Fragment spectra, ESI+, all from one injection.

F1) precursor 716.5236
69.070 4 C5H9+
81.070 13 C6H9+
83.085 12 C6H11+
95.085 23 C7H11+
97.101 13 C7H13+
109.101 13 C8H13+
111.117 7 C8H15+
115.086 13
121.101 14 C9H13+
123.117 7 C9H15+
135.117 14 C10H15+
137.132 5 C10H17+
149.132 8 C11H17+
151.148 3
163.148 3
219.210 5 C16H27+
237.221 7 C16H29O+
247.242 3
265.253 9 C18H33O+
280.263 10 C18H34NO+
308.296 4
311.258 6 C19H35O3+
339.289 5 C21H39O3+
575.503 100 C37H67O4+ loss of C2H8NO4P
716.520 45 C39H75NO8P+ (precursor)
Annotation?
Fragments are those of a phosphatidylethanolamine. Mass fits PE 34:2, C39H74NO8P, as [M+H]+. RT = 1075 s

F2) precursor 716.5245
69.070 8 C5H9+
81.070 17 C6H9+
83.085 18 C6H11+
93.070 6 C7H9+
95.085 29 C7H11+
97.101 18 C7H13+
109.101 16 C8H13+
111.117 8 C8H15+
115.087 14
121.101 18 C9H13+
123.117 9 C9H15+
135.117 18 C10H15+
137.132 7 C10H17+
149.133 10 C11H17+
151.148 4
163.149 4
219.211 7 C16H27+
237.222 10 C16H29O+
247.242 4 C18H31+
265.253 11 C18H33O+
280.264 12 C18H34NO+
308.295 4 C20H38NO+
311.259 7 C19H35O3+
339.290 5 C21H39O3+
575.503 100 C37H67O4+ loss of C2H8NO4P
716.520 42 C39H75NO8P+ (precursor)
What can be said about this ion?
PE 34:2, C39H74NO8P, [M+H]+; phosphatidylethanolamine by its class-specific fragments. RT = 1043 s

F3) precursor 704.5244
70.065 7 C4H8N+
81.070 17 C6H9+
95.085 30 C7H11+
109.101 18 C8H13+
115.086 67
123.117 11 C9H15+
151.149 4 C11H19+
337.284 6
563.502 100 C36H67O4+ loss of C2H8NO4P
702.542 22
704.521 44 C38H75NO8P+ (precursor)
Identity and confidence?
[M+H]+ of PE 33:1, C38H74NO8P (rule-based lipid annotation). RT = 1072 s

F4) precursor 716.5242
69.070 6 C5H9+
81.070 16 C6H9+
83.086 14 C6H11+
95.086 26 C7H11+
97.101 14 C7H13+
107.085 5 C8H11+
109.101 15 C8H13+
111.117 7 C8H15+
115.087 12
121.101 16 C9H13+
123.117 9 C9H15+
135.117 16 C10H15+
137.132 6 C10H17+
149.132 8 C11H17+
151.148 3
163.149 4
219.211 5 C16H27+
237.221 8 C16H29O+
265.252 9 C18H33O+
280.263 11 C18H34NO+
308.295 3
311.258 5 C19H35O3+
339.290 5 C21H39O3+
575.503 100 C37H67O4+ loss of C2H8NO4P
716.521 46 C39H75NO8P+ (precursor)
Which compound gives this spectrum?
phosphatidylethanolamine; PE 34:2; C39H74NO8P; [M+H]+. Only the total of carbons and double bonds is known. RT = 1060 s

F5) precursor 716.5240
69.070 10 C5H9+
81.070 24 C6H9+
83.086 24 C6H11+
95.085 37 C7H11+
97.101 21 C7H13+
109.101 20 C8H13+
111.117 11 C8H15+
115.087 28
121.101 23 C9H13+
123.117 12 C9H15+
135.117 22 C10H15+
137.132 9 C10H17+
149.133 11 C11H17+
151.148 4
163.148 5 C12H19+
219.211 7 C16H27+
237.222 12 C16H29O+
265.253 13 C18H33O+
280.264 14 C18H34NO+
308.296 5 C20H38NO+
311.259 8 C19H35O3+
339.290 6 C21H39O3+
575.503 100 C37H67O4+ loss of C2H8NO4P
716.522 49 C39H75NO8P+ (precursor)
Identity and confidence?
Fragments are those of a phosphatidylethanolamine. Mass fits PE 34:2, C39H74NO8P, as [M+H]+. Sum composition; the individual chains are not resolved. RT = 1087 s

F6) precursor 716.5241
69.070 5 C5H9+
81.070 13 C6H9+
83.085 13 C6H11+
95.085 21 C7H11+
97.101 12 C7H13+
109.101 12 C8H13+
111.116 7 C8H15+
121.101 14 C9H13+
123.117 7 C9H15+
135.117 13 C10H15+
137.132 5 C10H17+
149.132 8 C11H17+
219.211 5 C16H27+
237.221 8 C16H29O+
247.242 3
265.253 9 C18H33O+
280.264 11 C18H34NO+
308.295 4
311.258 5 C19H35O3+
339.289 4 C21H39O3+
575.502 100 C37H67O4+ loss of C2H8NO4P
716.521 45 C39H75NO8P+ (precursor)
Best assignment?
Lipid: PE 34:2 (C39H74NO8P, [M+H]+). RT = 1044 s

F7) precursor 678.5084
81.070 10 C6H9+
95.085 23 C7H11+
109.101 15 C8H13+
115.086 18
123.117 9 C9H15+
268.263 7 C17H34NO+
299.260 5
537.487 100 C34H65O4+ loss of C2H8NO4P
678.506 28 C36H73NO8P+ (precursor)
What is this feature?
[M+H]+ of PE 31:0, C36H72NO8P (rule-based lipid annotation). Sum composition; the individual chains are not resolved. RT = 1078 s

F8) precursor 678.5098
81.070 11 C6H9+
95.085 22 C7H11+
109.101 16 C8H13+
115.087 24
123.117 8 C9H15+
137.133 6 C10H17+
268.263 6 C17H34NO+
299.257 5 C18H35O3+
537.486 100 C34H65O4+ loss of C2H8NO4P
678.504 25 C36H73NO8P+ (precursor)
What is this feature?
Level 3: PE 31:0 | C36H72NO8P | [M+H]+. RT = 1061 s

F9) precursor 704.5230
70.065 11 C4H8N+
83.085 19 C6H11+
95.085 37 C7H11+
109.101 22 C8H13+
115.086 72
121.100 13 C9H13+
237.223 5
280.264 6 C18H34NO+
563.503 100 C36H67O4+ loss of C2H8NO4P
702.543 23
704.521 47 C38H75NO8P+ (precursor)
Identity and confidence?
Level 3: PE 33:1 | C38H74NO8P | [M+H]+. RT = 1071 s

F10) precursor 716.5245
69.070 8 C5H9+
81.070 20 C6H9+
83.085 19 C6H11+
93.070 6 C7H9+
95.085 30 C7H11+
97.101 19 C7H13+
107.086 6 C8H11+
109.101 17 C8H13+
111.117 9 C8H15+
115.087 18
121.101 20 C9H13+
123.117 9 C9H15+
135.117 19 C10H15+
137.132 7 C10H17+
149.132 10 C11H17+
151.149 3
163.148 5 C12H19+
219.210 7 C16H27+
237.221 12 C16H29O+
247.242 4 C18H31+
265.253 12 C18H33O+
280.264 14 C18H34NO+
308.296 5 C20H38NO+
311.258 7 C19H35O3+
339.290 6 C21H39O3+
575.503 100 C37H67O4+ loss of C2H8NO4P
716.521 42 C39H75NO8P+ (precursor)
Which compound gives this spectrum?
[M+H]+ of PE 34:2, C39H74NO8P (rule-based lipid annotation). Sum composition; the individual chains are not resolved. RT = 1072 s

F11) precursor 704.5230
81.070 19 C6H9+
95.085 29 C7H11+
115.086 44
123.116 12 C9H15+
280.264 6 C18H34NO+
337.288 4
563.503 100 C36H67O4+ loss of C2H8NO4P
702.540 22
704.521 45 C38H75NO8P+ (precursor)
What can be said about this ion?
[M+H]+ of PE 33:1, C38H74NO8P (rule-based lipid annotation). Sum composition; the individual chains are not resolved. RT = 1078 s

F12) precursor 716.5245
69.070 4 C5H9+
81.070 12 C6H9+
83.085 13 C6H11+
93.070 4 C7H9+
95.085 20 C7H11+
97.101 12 C7H13+
107.085 4 C8H11+
109.101 12 C8H13+
111.117 5 C8H15+
115.087 10
121.101 14 C9H13+
123.117 7 C9H15+
135.117 13 C10H15+
137.133 5 C10H17+
149.132 6 C11H17+
163.148 3
219.210 5 C16H27+
237.221 8 C16H29O+
247.242 3
265.252 8 C18H33O+
280.263 10 C18H34NO+
308.295 3
311.259 5 C19H35O3+
339.290 5 C21H39O3+
575.503 100 C37H67O4+ loss of C2H8NO4P
716.521 42 C39H75NO8P+ (precursor)
What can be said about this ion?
PE 34:2, C39H74NO8P, [M+H]+; phosphatidylethanolamine by its class-specific fragments. Sum composition; the individual chains are not resolved. RT = 1057 s

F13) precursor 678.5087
81.070 13 C6H9+
95.086 24 C7H11+
109.101 19 C8H13+
115.086 17
123.117 10 C9H15+
137.133 5 C10H17+
268.264 7 C17H34NO+
537.488 100 C34H65O4+ loss of C2H8NO4P
678.507 25 C36H73NO8P+ (precursor)
Identity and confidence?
Fragments are those of a phosphatidylethanolamine. Mass fits PE 31:0, C36H72NO8P, as [M+H]+. Only the total of carbons and double bonds is known. RT = 1076 s

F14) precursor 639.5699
70.065 28 C4H8N+
115.086 100 C5H11N2O+
351.302 4 C21H39N2O2+
639.566 72 C38H75N2O5+ (precursor)
Which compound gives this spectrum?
Ion C38H75N2O5+, likely [M+H]+ of C38H74N2O5; structure open. Class: Carboxylic acids and derivatives. Estimated probability 1.00. RT = 1070 s.
Chance of each structure for C38H74N2O5 [M+H]+: CCCCCCCCCCCCCCCCC(=O)OC(CCCCCCCC)CCCCCCC(=O)NC(CCCN)C(=O)O 13%; 5-amino-2-(9-undecanoyloxydocosanoylamino)pentanoic acid, CCCCCCCCCCCCCC(CCCCCCCC(=O)NC(CCCN)C(=O)O)OC(=O)CCCCCCCCCC 5%; 5-amino-2-(9-decanoyloxytricosanoylamino)pentanoic acid, CCCCCCCCCCCCCCC(CCCCCCCC(=O)NC(CCCN)C(=O)O)OC(=O)CCCCCCCCC 4%; none of these 78%

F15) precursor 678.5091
81.070 11 C6H9+
95.086 24 C7H11+
109.101 15 C8H13+
115.086 29
123.117 10 C9H15+
268.264 10 C17H34NO+
299.259 4 C18H35O3+
537.487 100 C34H65O4+ loss of C2H8NO4P
678.505 27 C36H73NO8P+ (precursor)
Annotation?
phosphatidylethanolamine; PE 31:0; C36H72NO8P; [M+H]+. RT = 1049 s

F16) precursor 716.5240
69.070 6 C5H9+
81.070 14 C6H9+
83.085 14 C6H11+
93.070 4 C7H9+
95.085 23 C7H11+
97.101 14 C7H13+
107.085 5 C8H11+
109.101 13 C8H13+
111.117 7 C8H15+
115.087 11
121.101 14 C9H13+
123.117 8 C9H15+
135.117 15 C10H15+
137.132 5 C10H17+
149.133 7 C11H17+
163.148 3
219.211 5 C16H27+
237.221 9 C16H29O+
247.242 3
265.253 8 C18H33O+
280.264 11 C18H34NO+
308.295 4
311.258 5 C19H35O3+
339.290 5 C21H39O3+
575.503 100 C37H67O4+ loss of C2H8NO4P
716.521 45 C39H75NO8P+ (precursor)
Annotation?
Level 3: PE 34:2 | C39H74NO8P | [M+H]+. RT = 1058 s

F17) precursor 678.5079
81.070 11 C6H9+
95.086 22 C7H11+
109.101 16 C8H13+
115.087 18
137.133 4 C10H17+
268.263 9 C17H34NO+
299.259 5 C18H35O3+
537.486 100 C34H65O4+ loss of C2H8NO4P
678.504 28 C36H73NO8P+ (precursor)
Which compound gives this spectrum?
Fragments are those of a phosphatidylethanolamine. Mass fits PE 31:0, C36H72NO8P, as [M+H]+. Sum composition; the individual chains are not resolved. RT = 1079 s

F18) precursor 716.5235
69.070 7 C5H9+
81.070 20 C6H9+
83.085 20 C6H11+
93.070 6 C7H9+
95.085 30 C7H11+
97.101 19 C7H13+
107.086 6 C8H11+
109.101 19 C8H13+
111.117 9 C8H15+
115.086 18
121.101 18 C9H13+
123.117 10 C9H15+
135.117 18 C10H15+
137.132 7 C10H17+
149.133 10 C11H17+
151.148 3
163.148 4
219.211 6 C16H27+
237.221 10 C16H29O+
247.242 4
265.253 11 C18H33O+
280.263 15 C18H34NO+
308.295 5 C20H38NO+
311.259 7 C19H35O3+
339.290 6 C21H39O3+
575.502 100 C37H67O4+ loss of C2H8NO4P
716.520 42 C39H75NO8P+ (precursor)
Annotation?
PE 34:2, C39H74NO8P, [M+H]+; phosphatidylethanolamine by its class-specific fragments. RT = 1073 s

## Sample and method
Organism or sample type: Vibrio
Mass spectrometer: impact II
Preparation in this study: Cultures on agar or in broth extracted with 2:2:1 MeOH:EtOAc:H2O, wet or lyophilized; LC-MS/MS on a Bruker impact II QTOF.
Medium: agar
Strain: Cn26-H1
Extract: Wet
Data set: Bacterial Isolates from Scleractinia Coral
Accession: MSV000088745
